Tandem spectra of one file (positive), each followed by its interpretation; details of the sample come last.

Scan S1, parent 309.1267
over 50%: 128.0531 [C6H10NS+], 174.0584 [C7H12NO2S+], 309.1265 [precursor] | 15 to 50%: 91.0544 [C7H7+], 100.0396 [C4H6NO2+] | up to 15%: 74.0062, 108.0443 [C6H6NO+], 136.0759 [C8H10NO+], 146.0641 [C6H12NOS+], 156.0767, 177.1020 [C10H13N2O+], 263.1210 [C14H19N2OS+], 307.1650
ID: Composition C15H21N2O3S+; not identified further. Class: Carboxylic acids and derivatives. Estimated probability 1.00. Elutes at 312 s.

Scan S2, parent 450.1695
over 50%: 116.0707 [C5H10NO2+] | 15 to 50%: 160.0428 [C6H10NO2S+], 291.1336 [C15H19N2O4+] | up to 15%: 70.0652 [C4H8N+], 176.0707 [C10H10NO2+], 217.0633
ID: Ion C21H28N3O6S+, likely [M+H]+ of C21H27N3O6S; structure open. Class: Carboxylic acids and derivatives. Estimated probability 0.98. Elutes at 334 s.
Candidates for C21H27N3O6S [M+H]+, with the chance of each: CC1(C)SC(C(NC(=O)Cc2ccccc2)C(=O)N2CCCC2C(=O)O)NC1C(=O)O (in silico) (0.23); something else (0.77)

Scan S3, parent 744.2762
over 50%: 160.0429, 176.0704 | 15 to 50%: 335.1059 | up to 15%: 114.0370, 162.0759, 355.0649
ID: Not annotated. Elutes at 315 s.

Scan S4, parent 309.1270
over 50%: 128.0529 [C6H10NS+], 174.0582 [C7H12NO2S+], 309.1264 [precursor] | 15 to 50%: 91.0544 [C7H7+], 100.0396 [C4H6NO2+] | up to 15%: 86.0060, 108.0446 [C6H6NO+], 120.0809 [C8H10N+], 136.0755 [C8H10NO+], 146.0638 [C6H12NOS+], 156.0770, 263.1206, 307.1097
ID: Composition C15H21N2O3S+; not identified further. Class: Carboxylic acids and derivatives. Estimated probability 0.98. Elutes at 313 s.

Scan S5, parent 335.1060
over 50%: 160.0426 [C6H10NO2S+], 176.0704 [C10H10NO2+] | 15 to 50%: 91.0543 [C7H7+ benzyl/tropylium], 114.0374 [C5H8NS+], 217.0638 [C8H13N2O3S+ (piece *NC1C(=O)N2C1SC(C)(C)C2C(=O)O)], 335.1054 [precursor] | up to 15%: 98.0240 [C4H4NO2+], 116.0705 [C5H10NO2+], 128.0534 [C6H10NS+], 143.0638, 189.0695, 220.0420 [C11H10NO2S+]
ID: Level 2: Penicillin G | C16H18N2O4S | [M+H]+ | CC1(C)SC2C(NC(=O)Cc3ccccc3)C(=O)N2C1C(=O)O. Belongs to Carboxylic acids and derivatives. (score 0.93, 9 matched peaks). Elutes at 306 s.

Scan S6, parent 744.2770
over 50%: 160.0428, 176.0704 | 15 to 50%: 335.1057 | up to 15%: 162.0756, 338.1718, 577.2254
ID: No confident match or formula. Elutes at 314 s.

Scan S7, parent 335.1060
over 50%: 91.0543 [C7H7+], 217.0641 [C8H13N2O3S+], 220.0429 [C11H10NO2S+], 335.1061 [precursor] | 15 to 50%: 116.0704 [C5H10NO2+], 160.0428 [C6H10NO2S+], 202.0323 | up to 15%: 70.0653 [C4H8N+], 128.0530 [C6H10NS+], 143.0643 [C6H11N2S+], 176.0706 [C10H10NO2+], 218.0683
ID: Level 3: C16H18N2O4S | [M+H]+ | Penicillin G or isomer | CC1(C)SC2C(NC(=O)Cc3ccccc3)C(=O)N2C1C(=O)O. Belongs to Carboxylic acids and derivatives. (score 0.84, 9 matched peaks). Elutes at 337 s.

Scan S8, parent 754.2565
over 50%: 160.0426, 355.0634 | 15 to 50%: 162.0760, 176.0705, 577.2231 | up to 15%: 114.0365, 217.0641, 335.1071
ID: No annotation. Elutes at 320 s.

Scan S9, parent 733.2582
over 50%: 160.0426 [C6H10NO2S+], 367.1318 | 15 to 50%: 217.0638, 335.1067 | up to 15%: 90.0550 [C3H8NO2+], 116.0708, 176.0706, 220.0421, 232.0638, 234.0585 [C12H12NO2S+]
ID: Composition C34H45N4O10S2+; not identified further. Class: Carboxylic acids and derivatives. Estimated probability 0.97. Elutes at 341 s.

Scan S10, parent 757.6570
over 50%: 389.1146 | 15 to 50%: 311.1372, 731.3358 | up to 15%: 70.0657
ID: No confident match or formula. Elutes at 349 s.

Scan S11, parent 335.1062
over 50%: 160.0426 [C6H10NO2S+], 176.0707 [C10H10NO2+] | 15 to 50%: 114.0373 [C5H8NS+], 335.1056 [precursor] | up to 15%: 91.0545 [C7H7+ benzyl/tropylium], 128.0529 [C6H10NS+], 189.0694, 217.0645 [C8H13N2O3S+ (piece *NC1C(=O)N2C1SC(C)(C)C2C(=O)O)], 289.1015 [C15H17N2O2S+]
ID: [M+H]+ of Penicillin G (C16H18N2O4S); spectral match. OC(=O)C1N2C(=O)C(NC(=O)Cc3ccccc3)C2SC1(C)C. Belongs to Organic acids and derivatives / Carboxylic acids and derivatives. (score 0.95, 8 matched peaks). Elutes at 320 s.

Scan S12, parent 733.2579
over 50%: 160.0428 [C6H10NO2S+], 367.1322 [C17H23N2O5S+] | 15 to 50%: 217.0643, 335.1064 | up to 15%: 90.0554 [C3H8NO2+], 116.0709, 176.0710, 208.0969 [C11H14NO3+], 220.0427 [C11H10NO2S+], 232.0637 [C9H14NO4S+]
ID: Composition C34H45N4O10S2+; not identified further. Class: Carboxylic acids and derivatives. Estimated probability 0.97. Elutes at 340 s.

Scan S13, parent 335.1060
over 50%: 160.0427 [C6H10NO2S+], 176.0707 [C10H10NO2+] | 15 to 50%: 114.0374 [C5H8NS+], 217.0645 [C8H13N2O3S+ (piece *NC1C(=O)N2C1SC(C)(C)C2C(=O)O)], 335.1062 [precursor] | up to 15%: 91.0545 [C7H7+ benzyl/tropylium], 98.0238 [C4H4NO2+], 116.0710 [C5H10NO2+], 128.0526 [C6H10NS+], 143.0634, 189.0690 [C7H13N2O2S+], 220.0429 [C11H10NO2S+], 307.1113
ID: Putatively Penicillin G (C16H18N2O4S, [M+H]+): CC1(C)SC2C(NC(=O)Cc3ccccc3)C(=O)N2C1C(=O)O. Belongs to Organic acids and derivatives / Carboxylic acids and derivatives. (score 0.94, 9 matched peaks). Elutes at 307 s.

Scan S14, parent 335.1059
over 50%: 217.0643 [C8H13N2O3S+ (piece *NC1C(=O)N2C1SC(C)(C)C2C(=O)O)] | 15 to 50%: 91.0546 [C7H7+ benzyl/tropylium], 116.0708 [C5H10NO2+], 160.0430 [C6H10NO2S+], 202.0322, 220.0428 [C11H10NO2S+], 335.1063 [precursor] | up to 15%: 70.0655 [C4H8N+], 98.0607 [C5H8NO+], 114.0376 [C5H8NS+], 130.0656 [C9H8N+], 143.0638 [C6H11N2S+], 171.0583 [C7H11N2OS+], 176.0710 [C10H10NO2+], 185.0712, 203.0818 [C11H11N2O2+], 289.1017 [C15H17N2O2S+], 317.0961 [C16H17N2O3S+]
ID: [M+H]+ of Penicillin G (C16H18N2O4S); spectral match. CC1(C)SC2C(NC(=O)Cc3ccccc3)C(=O)N2C1C(=O)O No standard was run, so an isomer is possible. (Carboxylic acids and derivatives). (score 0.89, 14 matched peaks). Elutes at 349 s.

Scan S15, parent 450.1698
over 50%: 116.0707 [C5H10NO2+] | 15 to 50%: 160.0428 [C6H10NO2S+], 291.1340 [C15H19N2O4+] | up to 15%: 70.0655 [C4H8N+], 176.0706 [C10H10NO2+], 217.0634
ID: Ion C21H28N3O6S+, likely [M+H]+ of C21H27N3O6S; structure open. Class: Carboxylic acids and derivatives. Estimated probability 0.98. Elutes at 318 s.
Candidates for C21H27N3O6S [M+H]+, with the chance of each: CC1(C)SC(C(NC(=O)Cc2ccccc2)C(=O)N2CCCC2C(=O)O)NC1C(=O)O (in silico) (0.23); something else (0.77)

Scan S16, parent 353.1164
over 50%: 128.0531 [C6H10NS+], 160.0429 [C6H10NO2S+], 174.0585 [C7H12NO2S+], 309.1268 [C15H21N2O3S+] | 15 to 50%: 91.0546 [C7H7+], 100.0398 [C4H6NO2+], 114.0375 [C5H8NS+], 141.0702 [C11H9+], 197.0601, 257.0963 [C11H17N2O3S+], 261.0218 [C13H9O4S+], 273.0916 [C11H17N2O4S+], 353.1166 [precursor] | up to 15%: 136.0759 [C8H10NO+], 153.0006 [C7H5O2S+], 169.0651, 217.0646 [C8H13N2O3S+], 274.0981 [C11H18N2O4S+•]
ID: Ion C16H21N2O5S+, likely [M+H]+ of C16H20N2O5S; structure open. Class: Carboxylic acids and derivatives. Estimated probability 0.92. Elutes at 320 s.
Candidates for C16H20N2O5S [M+H]+, with the chance of each: Benzylpenicilloic acid, CC1(C)SC(C(NC(=O)Cc2ccccc2)C(=O)O)NC1C(=O)O (0.47); CC1(C)C(C(=O)O)N2C(=O)C(NC(=O)Cc3ccccc3)C2[SH]1O (0.13); CC1(C)SCC(NC(=O)OCc2ccccc2)C(=O)NC1C(=O)O (0.04); something else (0.36)

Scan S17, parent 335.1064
over 50%: 160.0427 [C6H10NO2S+], 176.0706 [C10H10NO2+] | 15 to 50%: 114.0372 [C5H8NS+], 335.1063 [precursor] | up to 15%: 91.0545 [C7H7+ benzyl/tropylium], 115.0402, 128.0530 [C6H10NS+], 143.0634, 189.0688 [C7H13N2O2S+], 217.0637 [C8H13N2O3S+ (piece *NC1C(=O)N2C1SC(C)(C)C2C(=O)O)], 289.1000 [C15H17N2O2S+]
ID: Putatively Penicillin G (C16H18N2O4S, [M+H]+): CC1(C)SC2C(NC(=O)Cc3ccccc3)C(=O)N2C1C(=O)O. Compound class: Organic acids and derivatives > Carboxylic acids and derivatives. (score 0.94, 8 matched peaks). Elutes at 319 s.

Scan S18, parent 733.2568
over 50%: 160.0426 [C6H10NO2S+], 367.1317 | 15 to 50%: 217.0639 [C8H13N2O3S+], 335.1061 | up to 15%: 90.0552 [C3H8NO2+], 176.0715, 208.0966 [C11H14NO3+], 220.0427 [C11H10NO2S+], 234.0596
ID: Composition C34H45N4O10S2+; not identified further. Class: Carboxylic acids and derivatives. Estimated probability 0.97. Elutes at 338 s.

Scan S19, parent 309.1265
over 50%: 128.0529 [C6H10NS+], 174.0583 [C7H12NO2S+], 309.1265 [precursor] | 15 to 50%: 91.0544 [C7H7+], 100.0395 [C4H6NO2+] | up to 15%: 87.0264 [C4H7S+], 95.0729, 102.0376, 113.0295, 115.0218, 129.0559, 136.0757 [C8H10NO+], 146.0635 [C6H12NOS+], 164.0528 [C9H10NS+], 177.1022 [C10H13N2O+], 263.1213 [C14H19N2OS+]
ID: Composition C15H21N2O3S+; not identified further. Class: Carboxylic acids and derivatives. Estimated probability 1.00. Elutes at 296 s.

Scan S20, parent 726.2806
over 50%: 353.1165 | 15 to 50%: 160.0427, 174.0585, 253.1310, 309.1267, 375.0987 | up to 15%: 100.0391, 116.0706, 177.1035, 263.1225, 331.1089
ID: Unassigned. Elutes at 283 s.

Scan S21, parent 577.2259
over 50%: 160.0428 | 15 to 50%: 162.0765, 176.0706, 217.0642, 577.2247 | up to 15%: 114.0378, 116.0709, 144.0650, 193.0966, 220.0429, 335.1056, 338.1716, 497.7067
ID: Unassigned. Elutes at 323 s.

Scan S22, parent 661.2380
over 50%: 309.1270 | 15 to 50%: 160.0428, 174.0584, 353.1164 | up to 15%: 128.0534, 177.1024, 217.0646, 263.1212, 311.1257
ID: Unknown. Elutes at 287 s.

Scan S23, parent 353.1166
over 50%: 128.0528 [C6H10NS+], 160.0426 [C6H10NO2S+], 174.0582 [C7H12NO2S+], 309.1263 [C15H21N2O3S+] | 15 to 50%: 91.0544 [C7H7+], 100.0395 [C4H6NO2+], 114.0373 [C5H8NS+], 141.0699 [C11H9+], 197.0599, 261.0216 [C13H9O4S+], 273.0909 [C11H17N2O4S+], 353.1164 [precursor] | up to 15%: 136.0756 [C8H10NO+], 153.0005 [C7H5O2S+], 169.0649, 217.0643 [C8H13N2O3S+], 257.0957 [C11H17N2O3S+], 274.0977 [C11H18N2O4S+•]
ID: Ion C16H21N2O5S+, likely [M+H]+ of C16H20N2O5S; structure open. Class: Carboxylic acids and derivatives. Estimated probability 0.92. Elutes at 319 s.
Candidates for C16H20N2O5S [M+H]+, with the chance of each: Benzylpenicilloic acid, CC1(C)SC(C(NC(=O)Cc2ccccc2)C(=O)O)NC1C(=O)O (0.47); CC1(C)C(C(=O)O)N2C(=O)C(NC(=O)Cc3ccccc3)C2[SH]1O (0.13); CC1(C)SCC(NC(=O)OCc2ccccc2)C(=O)NC1C(=O)O (0.04); something else (0.36)

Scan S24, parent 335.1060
over 50%: 160.0428 [C6H10NO2S+], 176.0706 [C10H10NO2+] | 15 to 50%: 91.0543 [C7H7+ benzyl/tropylium], 114.0373 [C5H8NS+], 217.0640 [C8H13N2O3S+ (piece *NC1C(=O)N2C1SC(C)(C)C2C(=O)O)], 220.0428 [C11H10NO2S+], 335.1058 [precursor] | up to 15%: 98.0240 [C4H4NO2+], 115.0412, 116.0710 [C5H10NO2+], 128.0531 [C6H10NS+], 143.0635, 289.1012 [C15H17N2O2S+]
ID: [M+H]+ of Penicillin G (C16H18N2O4S); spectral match. CC1(C)SC2C(NC(=O)Cc3ccccc3)C(=O)N2C1C(=O)O. Class: Organic acids and derivatives / Carboxylic acids and derivatives. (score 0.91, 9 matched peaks). Elutes at 304 s.

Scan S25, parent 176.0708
over 50%: 176.0707 [precursor] | 15 to 50%: 91.0545 [C7H7+], 98.0241 [C4H4NO2+] | up to 15%: 128.0535
ID: Composition C10H10NO2+; not identified further. Possibly formed in the source. Estimated probability 0.99. Elutes at 309 s.

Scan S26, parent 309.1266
over 50%: 128.0531 [C6H10NS+], 174.0584 [C7H12NO2S+], 309.1268 [precursor] | 15 to 50%: 91.0546 [C7H7+], 100.0396 [C4H6NO2+] | up to 15%: 87.0265 [C4H7S+], 95.0732, 102.0377 [C4H8NS+], 111.0920, 113.0294, 115.0218, 129.0560, 136.0758 [C8H10NO+], 146.0639 [C6H12NOS+], 164.0531 [C9H10NS+], 177.1025 [C10H13N2O+], 263.1215 [C14H19N2OS+]
ID: Composition C15H21N2O3S+; not identified further. Class: Carboxylic acids and derivatives. Estimated probability 1.00. Elutes at 295 s.

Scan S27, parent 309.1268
over 50%: 128.0529 [C6H10NS+], 174.0585 [C7H12NO2S+], 309.1265 [precursor] | 15 to 50%: 91.0546 [C7H7+], 100.0395 [C4H6NO2+] | up to 15%: 86.0065, 108.0450 [C6H6NO+], 136.0758 [C8H10NO+], 146.0643 [C6H12NOS+], 156.0772, 177.1023 [C10H13N2O+], 263.1213 [C14H19N2OS+], 307.1106
ID: Composition C15H21N2O3S+; not identified further. Class: Carboxylic acids and derivatives. Estimated probability 1.00. Elutes at 311 s.

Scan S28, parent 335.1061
over 50%: 91.0545 [C7H7+ benzyl/tropylium], 217.0640 [C8H13N2O3S+ (piece *NC1C(=O)N2C1SC(C)(C)C2C(=O)O)], 220.0429 [C11H10NO2S+] | 15 to 50%: 116.0708 [C5H10NO2+], 160.0428 [C6H10NO2S+], 202.0323, 335.1062 [precursor] | up to 15%: 70.0655 [C4H8N+], 98.0601 [C5H8NO+], 114.0375 [C5H8NS+], 130.0659 [C9H8N+], 143.0642 [C6H11N2S+], 171.0592 [C7H11N2OS+], 176.0707 [C10H10NO2+], 185.0711, 203.0819 [C11H11N2O2+], 289.1021, 317.0949 [C16H17N2O3S+]
ID: Neutral formula C16H18N2O4S ([M+H]+); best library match Penicillin G, SMILES CC1(C)SC2C(NC(=O)Cc3ccccc3)C(=O)N2C1C(=O)O. Regioisomers cannot be ruled out by MS2. (Organic acids and derivatives > Carboxylic acids and derivatives). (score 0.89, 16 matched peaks). Elutes at 351 s.

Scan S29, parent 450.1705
over 50%: 116.0707 [C5H10NO2+] | 15 to 50%: 160.0430 [C6H10NO2S+], 291.1343 [C15H19N2O4+] | up to 15%: 70.0653 [C4H8N+], 176.0714 [C10H10NO2+], 217.0640 [C8H13N2O3S+]
ID: Ion C21H28N3O6S+, likely [M+H]+ of C21H27N3O6S; structure open. Class: Carboxylic acids and derivatives. Estimated probability 0.98. Elutes at 316 s.
Candidates for C21H27N3O6S [M+H]+, with the chance of each: CC1(C)SC(C(NC(=O)Cc2ccccc2)C(=O)N2CCCC2C(=O)O)NC1C(=O)O (in silico) (0.23); something else (0.77)

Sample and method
Source: Mus musculus
Acquired on: impact II
Study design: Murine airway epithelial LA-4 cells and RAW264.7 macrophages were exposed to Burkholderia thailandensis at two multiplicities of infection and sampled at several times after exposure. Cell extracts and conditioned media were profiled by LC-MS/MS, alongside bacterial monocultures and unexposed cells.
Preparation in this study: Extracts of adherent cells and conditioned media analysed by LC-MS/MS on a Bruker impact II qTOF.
This injection: strain: LA-4; material: conditioned medium; time: 0 h post exposure
Data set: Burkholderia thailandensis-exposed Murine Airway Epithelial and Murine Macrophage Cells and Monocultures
